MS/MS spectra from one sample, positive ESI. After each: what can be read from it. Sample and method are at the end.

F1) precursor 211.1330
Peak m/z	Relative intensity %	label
77.0370	15	C6H5+
79.0542	75	C6H7+
81.0328	82	C5H5O+
81.0693	91	C6H9+
82.0782	16
83.0505	100	C5H7O+
91.0533	100	C7H7+
93.0723	38
94.0589	12
95.0488	28	C6H7O+
95.0859	46	C7H11+
99.0458	12
105.0424	29
105.0713	78	C8H9+
106.9977	12
107.0858	12	C8H11+
109.0651	20	C7H9O+
119.0838	18
120.0958	16
121.1017	12	C9H13+ (C3H6O3 lost)
129.0685	39	C10H9+ (C2H10O3 lost)
133.1012	21	C10H13+ (C2H6O3 lost)
149.0962	37	C10H13O+ (C2H6O2 lost)
157.0981	16
192.1441	19
193.1229	99	C12H17O2+ (H2O lost)
194.0938	12
211.1333	50	C12H19O3+ precursor
Result: The ion is C12H19O3+. Confidence 0.99. Retention 190 s.

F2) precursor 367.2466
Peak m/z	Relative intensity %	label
79.0539	100	C6H7+
81.0334	21
81.0685	57	C6H9+
83.0491	23	C5H7O+
85.0292	14
85.0643	16	C5H9O+
91.0538	99	C7H7+
93.0691	64	C7H9+
95.0493	20	C6H7O+
95.0853	20	C7H11+
101.0589	25
105.0441	37
105.0693	56	C8H9+
107.0487	48	C7H7O+
109.0630	19
117.0679	27
119.0831	18
121.0652	27	C8H9O+
121.1007	14	C9H13+
129.0686	15	C10H9+
131.0844	17	C10H11+
135.0788	16	C9H11O+
151.1121	17	C10H15O+
157.0987	18
293.2115	19
308.2615	18
365.2306	45
367.2456	32	C21H35O5+ precursor
Result: Level 3: related to the [M+H]+ ion of 4-acetyloxy-8-(3-oxo-2-pent-2-enylcyclopenten-1-yl)octanoic acid, CCC=CCC1=C(CCCCC(CCC(=O)O)OC(C)=O)CCC1=O, with +CH4 (+16.0313 Da). (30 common, 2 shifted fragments) Likely C21H34O5, observed as [M+H]+. Treat the relationship as a lead only. Retention 192 s.

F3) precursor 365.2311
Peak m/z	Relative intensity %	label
79.0541	85	C6H7+
81.0331	24	C5H5O+
81.0701	72	C6H9+
83.0491	31	C5H7O+
83.0861	29	C6H11+
85.0648	21	C5H9O+
91.0548	65	C7H7+
93.0693	71	C7H9+
95.0491	39	C6H7O+
95.0852	38	C7H11+
103.0540	26	C8H7+
105.0695	63	C8H9+
107.0505	57	C7H7O+
107.0858	19	C8H11+
109.1013	17	C8H13+
117.0701	40	C9H9+
119.0877	26
121.0643	29	C8H9O+
129.0692	26	C10H9+
131.0870	18	C10H11+
133.0662	23	C9H9O+
143.0858	28	C11H11+
147.1189	18
151.1123	25	C10H15O+
185.0964	21	C13H13O+
308.2613	42
363.2137	72
365.2320	100	C21H33O5+ precursor
Result: The ion is C21H33O5+. Confidence 0.98. Retention 200 s.

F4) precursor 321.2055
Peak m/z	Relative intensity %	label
79.0542	100	C6H7+
81.0696	59	C6H9+
91.0536	91	C7H7+
92.0597	13
93.0706	36	C7H9+
95.0487	16	C6H7O+
95.0850	34	C7H11+
103.0542	17	C8H7+
105.0441	46
105.0695	37	C8H9+
107.0501	20	C7H7O+
107.0857	24	C8H11+
117.0695	36	C9H9+
119.0854	32	C9H11+
121.0667	13
128.0606	15
129.0709	22	C10H9+
131.0851	31	C10H11+
133.0628	16
133.1012	15	C10H13+
135.0800	23	C9H11O+
147.0804	14	C10H11O+
147.1162	16	C11H15+
159.0802	19	C11H11O+
175.1123	19	C12H15O+
233.1507	13
289.1809	52	C18H25O3+ (CH4O lost)
291.1940	17	C18H27O3+ (CH2O lost)
Result: The ion is C19H29O4+. Confidence 1.00. Retention 201 s.

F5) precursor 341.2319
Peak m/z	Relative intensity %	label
79.0545	66	C6H7+
81.0327	32	C5H5O+
81.0698	100	C6H9+
83.0490	29	C5H7O+
83.0849	21	C6H11+
91.0543	89	C7H7+
93.0703	75	C7H9+
94.0733	14
95.0489	33	C6H7O+
95.0853	69	C7H11+
97.0286	17	C5H5O2+
105.0451	31
105.0688	53	C8H9+
107.0496	44	C7H7O+
107.0852	35	C8H11+
109.1004	50	C8H13+
111.0446	16	C6H7O2+
117.0711	30	C9H9+
119.0870	35	C9H11+
121.0669	22
123.0434	14	C7H7O2+
131.0843	18	C10H11+
133.1010	14	C10H13+
137.0966	26	C9H13O+
147.1151	18
149.0967	16	C10H13O+
155.1077	15	C9H15O2+
291.1927	22	C18H27O3+ (CH6O2 lost)
Result: The ion is C19H33O5+. Confidence 0.91. Retention 202 s.

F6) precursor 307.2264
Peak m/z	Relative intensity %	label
77.0384	12	C6H5+
79.0538	100	C6H7+
80.0579	11
81.0331	36	C5H5O+
81.0701	65	C6H9+
83.0493	30	C5H7O+
83.0843	13	C6H11+
91.0550	83	C7H7+
93.0698	48	C7H9+
95.0490	42	C6H7O+
95.0851	38	C7H11+
97.0654	11	C6H9O+
105.0440	40
105.0696	38	C8H9+
107.0483	40	C7H7O+
107.0840	35	C8H11+
109.0635	11	C7H9O+
117.0702	23	C9H9+
119.0864	22	C9H11+
121.0646	20	C8H9O+
128.0629	9
131.0865	12	C10H11+
135.0804	10	C9H11O+
145.1023	9	C11H13+
147.1153	9	C11H15+
149.0964	16	C10H13O+
151.1107	22	C10H15O+
293.2076	30
Result: The ion is C19H31O3+. Confidence 1.00. Retention 202 s.

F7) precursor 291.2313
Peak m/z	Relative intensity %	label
79.0541	100	C6H7+
81.0332	33	C5H5O+
81.0691	76	C6H9+
87.0792	8	C5H11O+
91.0542	93	C7H7+
93.0698	53	C7H9+
95.0488	45	C6H7O+
95.0835	9
97.0620	10
99.0810	7	C6H11O+
103.0539	9	C8H7+
105.0436	33
105.0702	34	C8H9+
107.0487	18	C7H7O+
107.0860	25	C8H11+
109.0632	9	C7H9O+
117.0684	14	C9H9+
119.0852	21	C9H11+
121.0648	38	C8H9O+
121.1006	11	C9H13+
123.0820	9	C8H11O+
131.0854	26	C10H11+
136.1204	7
145.0996	10	C11H13+
151.1103	10	C10H15O+
161.0993	7
163.1109	6	C11H15O+
291.2331	11	C19H31O2+ precursor
Result: The ion is C19H31O2+. Confidence 1.00. Retention 217 s.

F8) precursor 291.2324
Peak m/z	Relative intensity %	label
79.0540	74	C6H7+
81.0694	100	C6H9+
91.0546	37	C7H7+
92.0571	13
95.0485	49	C6H7O+
105.0455	50
105.0697	42	C8H9+
107.0482	38	C7H7O+
107.0881	24
108.0581	13
109.0689	10
117.0665	16
119.0851	23	C9H11+
121.0684	17
135.0810	12	C9H11O+
135.1192	13
139.1111	11	C9H15O+
147.1148	11
151.1096	17
163.1139	15
164.1149	15
177.1266	24	C12H17O+
191.1367	11
205.1917	11
209.0750	11
237.1555	11
250.1514	12
291.2347	21	C19H31O2+ precursor
Result: The ion is C19H31O2+. Confidence 0.98. Retention 241 s.
Possible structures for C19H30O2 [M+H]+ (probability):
  androst-5-en-3beta,17beta-diol, CC12CCC(O)CC1=CCC1C2CCC2(C)C(O)CCC12 0.10
  4-Androstenediol, CC12CCC(O)C=C1CCC1C2CCC2(C)C(O)CCC12 0.04
  none of these 0.86

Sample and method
Source: Mus musculus
Acquired on: maXis
Preparation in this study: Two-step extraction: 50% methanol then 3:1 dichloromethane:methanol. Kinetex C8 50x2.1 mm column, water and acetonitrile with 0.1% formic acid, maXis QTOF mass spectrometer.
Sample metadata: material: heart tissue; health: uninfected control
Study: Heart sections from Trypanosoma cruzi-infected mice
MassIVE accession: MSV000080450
